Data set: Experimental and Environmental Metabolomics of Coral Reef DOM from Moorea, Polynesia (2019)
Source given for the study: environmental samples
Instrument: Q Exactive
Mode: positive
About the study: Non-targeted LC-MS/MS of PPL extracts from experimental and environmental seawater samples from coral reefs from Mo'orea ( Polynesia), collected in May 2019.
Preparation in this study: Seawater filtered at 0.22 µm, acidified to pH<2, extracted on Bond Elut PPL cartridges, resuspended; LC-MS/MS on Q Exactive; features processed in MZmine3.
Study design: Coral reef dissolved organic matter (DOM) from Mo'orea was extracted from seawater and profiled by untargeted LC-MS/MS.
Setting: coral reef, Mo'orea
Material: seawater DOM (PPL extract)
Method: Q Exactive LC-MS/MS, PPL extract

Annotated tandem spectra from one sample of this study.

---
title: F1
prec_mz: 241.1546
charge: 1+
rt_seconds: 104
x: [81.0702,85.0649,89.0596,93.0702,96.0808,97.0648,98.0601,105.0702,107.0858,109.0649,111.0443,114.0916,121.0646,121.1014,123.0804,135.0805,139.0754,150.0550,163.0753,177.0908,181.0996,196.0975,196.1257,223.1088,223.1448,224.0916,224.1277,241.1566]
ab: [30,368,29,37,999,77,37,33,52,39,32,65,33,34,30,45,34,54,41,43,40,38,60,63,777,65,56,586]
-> No confident match or formula.

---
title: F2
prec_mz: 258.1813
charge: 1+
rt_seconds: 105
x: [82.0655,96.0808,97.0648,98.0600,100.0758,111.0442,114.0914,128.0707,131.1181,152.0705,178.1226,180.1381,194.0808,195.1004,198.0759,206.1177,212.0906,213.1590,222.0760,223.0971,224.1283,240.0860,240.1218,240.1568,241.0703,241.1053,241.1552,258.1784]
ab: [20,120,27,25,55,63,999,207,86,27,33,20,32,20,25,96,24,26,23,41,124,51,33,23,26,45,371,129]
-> C12H24N3O3+; most likely C12H23N3O3 as [M+H]+. No structure assigned. Estimated probability 0.95.
Assigned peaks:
258.1784 = precursor
241.1552 = C12H21N2O3+ loss of NH3
131.1181 = C6H15N2O+
128.0707 = C6H10NO2+
114.0914 = C6H12NO+
111.0442 = C6H7O2+
100.0758 = C5H10NO+
96.0808 = C6H10N+
Ranked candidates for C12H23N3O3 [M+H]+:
18% NC(=O)CCCCCNC(=O)CCCCC(N)=O (in silico)
82% other

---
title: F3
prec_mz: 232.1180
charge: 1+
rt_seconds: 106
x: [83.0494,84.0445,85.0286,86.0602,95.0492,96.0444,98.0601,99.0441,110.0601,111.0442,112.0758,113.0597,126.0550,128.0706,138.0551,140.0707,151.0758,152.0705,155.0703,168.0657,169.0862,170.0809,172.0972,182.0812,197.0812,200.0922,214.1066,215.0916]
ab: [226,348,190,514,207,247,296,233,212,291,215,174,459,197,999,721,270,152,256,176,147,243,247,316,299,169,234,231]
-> The ion is C10H18NO5+. Estimated probability 1.00.
Assigned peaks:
215.0916 = C10H15O5+ loss of NH3
214.1066 = C10H16NO4+ loss of H2O
200.0922 = C9H14NO4+ loss of CH4O
197.0812 = C10H13O4+ loss of H2O + NH3
182.0812 = C9H12NO3+ loss of CH6O2
172.0972 = C8H14NO3+ loss of C2H4O2
170.0809 = C8H12NO3+ loss of C2H6O2
169.0862 = C9H13O3+ loss of CH5NO2
168.0657 = C8H10NO3+ loss of C2H8O2
155.0703 = C8H11O3+ loss of C2H7NO2
152.0705 = C8H10NO2+ loss of C2H8O3
151.0758 = C9H11O2+ loss of CH7NO3
140.0707 = C7H10NO2+ loss of C3H8O3
138.0551 = C7H8NO2+ loss of C3H10O3
128.0706 = C6H10NO2+
126.0550 = C6H8NO2+
113.0597 = C6H9O2+
112.0758 = C6H10NO+
111.0442 = C6H7O2+
110.0601 = C6H8NO+
99.0441 = C5H7O2+
98.0601 = C5H8NO+
96.0444 = C5H6NO+
95.0492 = C6H7O+
86.0602 = C4H8NO+
85.0286 = C4H5O2+
84.0445 = C4H6NO+
83.0494 = C5H7O+
